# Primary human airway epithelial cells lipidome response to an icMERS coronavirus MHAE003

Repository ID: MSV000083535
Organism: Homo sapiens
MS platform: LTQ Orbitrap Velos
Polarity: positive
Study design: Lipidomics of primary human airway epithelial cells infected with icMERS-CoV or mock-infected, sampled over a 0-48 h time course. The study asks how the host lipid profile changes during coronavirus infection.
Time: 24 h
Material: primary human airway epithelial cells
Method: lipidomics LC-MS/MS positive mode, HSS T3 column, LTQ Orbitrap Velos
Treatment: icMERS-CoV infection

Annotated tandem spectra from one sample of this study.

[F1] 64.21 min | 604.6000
252.2683 13 C17H34N+
264.2685 100 C18H34N+
282.2790 19 C18H36NO+
292.2997 10 C20H38N+
586.5909 4
Which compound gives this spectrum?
[M+H-H2O]+ of Cer 18:1;O2/22:0, C40H79NO3 (rule-based lipid annotation).

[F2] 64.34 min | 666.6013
95.0856 4
97.1011 3
109.1012 3
264.2680 11 C18H34N+
265.2518 4
282.2790 14 C18H36NO+
300.2889 10 C18H38NO2+
311.2942 100 C20H39O2+
341.3046 22 C21H41O3+
352.3931 5 C24H50N+
353.3984 4
365.3046 17 C23H41O3+
622.6383 7
631.5638 6 C41H75O4+ (H2O + NH3 lost)
648.6227 9
Identity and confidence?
Fragments are those of a diacylglycerol. Mass fits DG 18:0_20:2, C41H76O5, as [M+NH4]+.

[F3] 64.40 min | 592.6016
95.0855 4 C7H11+
97.0649 3 C6H9O+
97.1012 4 C7H13+
109.1012 4 C8H13+
111.1168 3 C8H15+
123.1168 3 C9H15+
237.2206 2
252.2681 2 C17H34N+
265.2524 10 C18H33O+
267.2701 2
270.2782 2
284.3319 2
293.2830 4 C20H37O+
295.2993 7 C20H39O+
298.3117 2 C19H40NO+
312.3618 2 C21H46N+
321.3139 2 C22H41O+
326.3417 3 C21H44NO+
340.3927 2
354.3733 2 C23H48NO+
536.4622 3
564.6068 52 C38H78NO+ (CO lost)
574.5922 8 C39H76NO+ (H2O lost)
592.5988 100 C39H78NO2+ precursor
Which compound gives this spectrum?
Ion formula C39H78NO2+; adduct and structure open. Estimated probability 0.98.

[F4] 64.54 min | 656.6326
252.2685 12 C17H34N+
264.2686 100 C18H34N+
282.2793 21 C18H36NO+
290.2842 10 C20H36N+
292.3000 19 C20H38N+
310.3106 4
638.6230 4
656.6289 4 C44H82NO2+ precursor
Annotation?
[M+H-H2O]+ of Cer 18:1;O2/26:2, C44H83NO3 (rule-based lipid annotation).

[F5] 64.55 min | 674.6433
95.0855 26 C7H11+
97.1012 19 C7H13+
109.1010 35 C8H13+
111.1167 16 C8H15+
119.0838 12
121.1017 11 C9H13+
123.0801 10 C8H11O+
123.1165 36 C9H15+
135.1164 16 C10H15+
137.1322 17 C10H17+
152.1436 15 C10H18N+
252.2701 14 C17H34N+
256.7415 11
264.2686 100 C18H34N+
282.2797 20 C18H36NO+
292.2998 18 C20H38N+
311.2580 80 C19H35O3+
351.9867 12
364.2629 12
471.4364 11
527.2021 10
555.5038 10
565.6187 11
570.5964 51 C40H76N+
618.5654 13
627.6547 19
646.6797 14
656.6235 38
What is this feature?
ceramide; Cer 18:1;O2/26:2; C44H83NO3; [M+H]+.

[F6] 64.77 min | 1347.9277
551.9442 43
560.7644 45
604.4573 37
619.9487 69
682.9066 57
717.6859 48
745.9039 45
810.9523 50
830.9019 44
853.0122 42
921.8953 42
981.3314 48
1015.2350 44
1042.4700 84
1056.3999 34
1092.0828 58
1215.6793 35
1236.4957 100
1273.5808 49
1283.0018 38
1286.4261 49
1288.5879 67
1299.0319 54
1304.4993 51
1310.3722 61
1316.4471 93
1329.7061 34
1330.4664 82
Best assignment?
No annotation.

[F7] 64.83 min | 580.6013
95.0856 21 C7H11+
97.1012 15 C7H13+
109.1012 27 C8H13+
111.1170 10 C8H15+
121.1010 8 C9H13+
123.1168 23 C9H15+
149.1322 7 C11H17+
225.2206 20 C15H29O+
243.1744 20
256.2634 18 C16H34NO+
257.2666 12
268.3000 13 C18H38N+
281.2828 8 C19H37O+
282.3152 20 C19H40N+
284.2948 20 C18H38NO+
285.2984 17
296.3314 16 C20H42N+
298.3099 18 C19H40NO+
300.3258 9 C19H42NO+
312.3253 23 C20H42NO+
313.3251 18
323.3304 17 C22H43O+
506.5659 13 C35H72N+ (C3H6O2 lost)
520.5775 7
522.5602 9 C35H72NO+ (C3H6O lost)
534.5598 17 C36H72NO+ (C2H6O lost)
550.5953 18 C37H76NO+ (CH2O lost)
562.5906 100 C38H76NO+ (H2O lost)
What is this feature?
Ion C38H78NO2+, likely [M+H]+ of C38H77NO2; structure open. Estimated probability 0.91.

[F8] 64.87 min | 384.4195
254.2840 14 C17H36N+
255.2918 3
256.2997 7 C17H38N+
272.2946 23 C17H38NO+
338.3779 60 C23H48N+ (C2H6O lost)
384.4198 100 C25H54NO+ precursor
Which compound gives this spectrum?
Ion formula C25H54NO+; adduct and structure open. Class: Organonitrogen compounds. Estimated probability 0.96.

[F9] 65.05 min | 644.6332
252.2687 14 C17H34N+
264.2688 100 C18H34N+
278.2844 8 C19H36N+
282.2794 21 C18H36NO+
292.3001 16 C20H38N+
310.3105 3
What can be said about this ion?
Fragments are those of a ceramide. Mass fits Cer 18:1;O2/25:1, C43H83NO3, as [M+H-H2O]+.

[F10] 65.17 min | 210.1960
96.0808 11 C6H10N+
98.0964 23 C6H12N+
113.1072 12 C6H13N2+ (C6H11N lost)
138.1276 38 C9H16N+ (C3H8N2 lost)
148.1117 5
150.0911 6
150.1279 4 C10H16N+ (C2H8N2 lost)
153.1384 100 C9H17N2+ (C3H7N lost)
164.1068 5
168.1382 4
192.1379 4
193.1700 10 C12H21N2+ (NH3 lost)
210.1933 6
What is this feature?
Ion C12H24N3+, likely [M+H]+ of C12H23N3; structure open. Estimated probability 0.85.

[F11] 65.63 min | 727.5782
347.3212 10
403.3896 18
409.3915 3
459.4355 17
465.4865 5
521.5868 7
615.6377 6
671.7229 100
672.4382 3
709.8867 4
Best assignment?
Unassigned.

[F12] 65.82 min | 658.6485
252.2684 4
264.2685 33 C18H34N+
280.2997 13 C19H38N+
282.2792 7 C18H36NO+
292.2998 100 C20H38N+
310.3104 21 C20H40NO+
What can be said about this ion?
Fragments are those of a ceramide. Mass fits Cer 44:2;O2, C44H85NO3, as [M+H-H2O]+. Sum composition; the individual chains are not resolved.

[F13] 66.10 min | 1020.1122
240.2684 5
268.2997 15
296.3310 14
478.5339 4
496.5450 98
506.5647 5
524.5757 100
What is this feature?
Not annotated.

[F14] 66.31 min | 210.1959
96.0809 5 C6H10N+
98.0965 18 C6H12N+
113.1074 12 C6H13N2+ (C6H11N lost)
138.1277 42 C9H16N+ (C3H8N2 lost)
148.1121 3
150.0913 6
150.1278 4
153.1387 100 C9H17N2+ (C3H7N lost)
164.1069 4
192.1378 3
193.1696 8 C12H21N2+ (NH3 lost)
210.1955 18 C12H24N3+ precursor
Which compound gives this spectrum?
Ion C12H24N3+, likely [M+H]+ of C12H23N3; structure open. Estimated probability 0.85.

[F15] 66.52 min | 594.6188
95.0856 5 C7H11+
97.1012 5 C7H13+
109.1014 3
111.1168 3
155.1178 5
239.2369 66 C16H31O+
254.2840 8 C17H36N+
267.2682 95 C18H35O+
272.2947 8 C17H38NO+
282.3156 34 C19H40N+
295.2995 85 C20H39O+
296.3305 4
298.3107 4
300.3260 31 C19H42NO+
310.3467 31 C21H44N+
312.3269 4
323.3307 54 C22H43O+
328.3571 25 C21H46NO+
338.3777 13 C23H48N+
356.3885 14 C23H50NO+
366.3745 3
506.5659 5 C35H72N+ (C4H8O2 lost)
510.5614 4 C34H72NO+ (C5H8O lost)
565.6100 12
566.6150 12
575.5912 6
576.6060 100 C39H78NO+ (H2O lost)
Best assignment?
Ion C39H80NO2+, likely [M+H]+ of C39H79NO2; structure open. Estimated probability 0.89.

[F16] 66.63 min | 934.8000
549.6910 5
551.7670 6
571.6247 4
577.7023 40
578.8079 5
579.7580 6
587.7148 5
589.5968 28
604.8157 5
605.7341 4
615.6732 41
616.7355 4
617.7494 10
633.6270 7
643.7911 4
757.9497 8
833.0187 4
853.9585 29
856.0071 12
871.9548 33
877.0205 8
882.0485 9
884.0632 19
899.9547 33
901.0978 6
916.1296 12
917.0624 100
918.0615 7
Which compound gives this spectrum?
Unassigned.

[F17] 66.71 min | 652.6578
95.0856 3
266.2842 20 C18H36N+
284.2948 42 C18H38NO+
302.3053 8 C18H40NO2+
328.3572 3
368.3889 20 C24H50NO+
616.6374 6 C42H82NO+ (2 H2O lost)
634.6492 100 C42H84NO2+ (H2O lost)
Identity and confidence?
Ion C42H86NO3+, likely [M+H]+ of C42H85NO3; structure open. Class: Sphingolipids. Estimated probability 0.98.

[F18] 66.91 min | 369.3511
95.0856 5 C7H11+
97.1013 2 C7H13+
109.1012 7 C8H13+
111.1169 2 C8H15+
121.1012 3 C9H13+
123.1169 4 C9H15+
133.1011 2 C10H13+
135.1168 10 C10H15+
147.1169 12 C11H15+
149.1324 6 C11H17+
161.1324 13 C12H17+
163.1480 3 C12H19+
175.1479 6 C13H19+
189.1636 5 C14H21+
201.1636 2 C15H21+
203.1791 4 C15H23+
205.1948 2 C15H25+
215.1793 5 C16H23+
217.1949 2 C16H25+
229.1949 3 C17H25+
233.2262 4 C17H29+
243.2106 7 C18H27+
247.2418 2 C18H31+
257.2264 5 C19H29+
259.2418 6 C19H31+
273.2576 3 C20H33+ (C7H12 lost)
287.2734 4 C21H35+ (C6H10 lost)
369.3521 100 C27H45+ precursor
What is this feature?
Ion formula C27H45+; adduct and structure open. Class: Steroids and steroid derivatives. Estimated probability 1.00.

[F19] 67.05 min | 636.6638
95.0856 100 C7H11+
96.0888 10
97.1013 60 C7H13+
109.1012 66 C8H13+
111.1170 26 C8H15+
123.1170 29 C9H15+
137.1319 14 C10H17+
138.1284 11 C9H16N+
267.2682 48 C18H35O+
281.2452 12
281.2838 31 C19H37O+
282.3167 10 C19H40N+
284.2956 20 C18H38NO+
296.2932 16 C19H38NO+
296.3301 33 C20H42N+
298.3099 37 C19H40NO+
300.3267 13 C19H42NO+
310.3488 10 C21H44N+
323.3290 34 C22H43O+
324.3290 23
324.3615 56 C22H46N+
337.3451 32 C23H45O+
338.3785 24 C23H48N+
352.3931 89 C24H50N+
354.3771 12
356.3893 12 C23H50NO+
369.3911 15
618.6498 63
What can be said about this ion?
Ion C42H86NO2+, likely [M+H]+ of C42H85NO2; structure open. Estimated probability 0.82.

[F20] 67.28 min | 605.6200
93.0701 11 C7H9+
95.0856 100 C7H11+
96.0887 11
97.1012 68 C7H13+
99.0809 7 C6H11O+
107.0860 10 C8H11+
109.1011 76 C8H13+
111.1167 44 C8H15+
121.1013 28 C9H13+
122.1044 8
123.1167 41 C9H15+
125.1328 15 C9H17+
135.1164 41 C10H15+
136.1199 9
137.1323 22 C10H17+
149.1321 26 C11H17+
163.1480 9 C12H19+
165.1630 13 C12H21+
191.1794 8 C14H23+
247.2415 21 C18H31+
248.2453 8
265.2522 64 C18H33O+
266.2548 28
267.2706 15
270.3160 18
271.3196 10
356.3844 6
587.6099 9 C41H79O+ (H2O lost)
Which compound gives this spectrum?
Ion C41H81O2+; neutral C41H80O2, RDBE 2; structure open.

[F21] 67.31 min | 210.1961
96.0810 3
98.0965 18 C6H12N+
113.1073 13 C6H13N2+ (C6H11N lost)
138.1277 48 C9H16N+ (C3H8N2 lost)
148.1124 4
150.0912 5
150.1277 4 C10H16N+ (C2H8N2 lost)
153.1386 100 C9H17N2+ (C3H7N lost)
193.1699 9 C12H21N2+ (NH3 lost)
210.1955 17 C12H24N3+ precursor
What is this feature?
Ion C12H24N3+, likely [M+H]+ of C12H23N3; structure open. Estimated probability 0.85.

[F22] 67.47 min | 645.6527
95.0856 63 C7H11+
97.1012 53 C7H13+
99.0803 9 C6H11O+
107.0855 11 C8H11+
109.1012 100 C8H13+
111.1169 40 C8H15+
113.0596 20 C6H9O2+
121.1011 14 C9H13+
123.0805 11 C8H11O+
123.1168 85 C9H15+
125.0964 11 C8H13O+
125.1325 21 C9H17+
135.1168 11 C10H15+
137.0958 15 C9H13O+
137.1324 63 C10H17+
141.0910 11 C8H13O2+
149.1323 12 C11H17+
151.1479 37 C11H19+
155.1066 20 C9H15O2+
163.1480 14 C12H19+
165.1267 10 C11H17O+
165.1636 25 C12H21+
179.1792 14 C13H23+
183.1377 15 C11H19O2+
189.1631 9 C14H21+
264.2685 11
265.2720 20
627.6431 13 C44H83O+ (H2O lost)
Annotation?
Best ion formula, uncertain: C44H85O2+. Estimated probability 0.64.
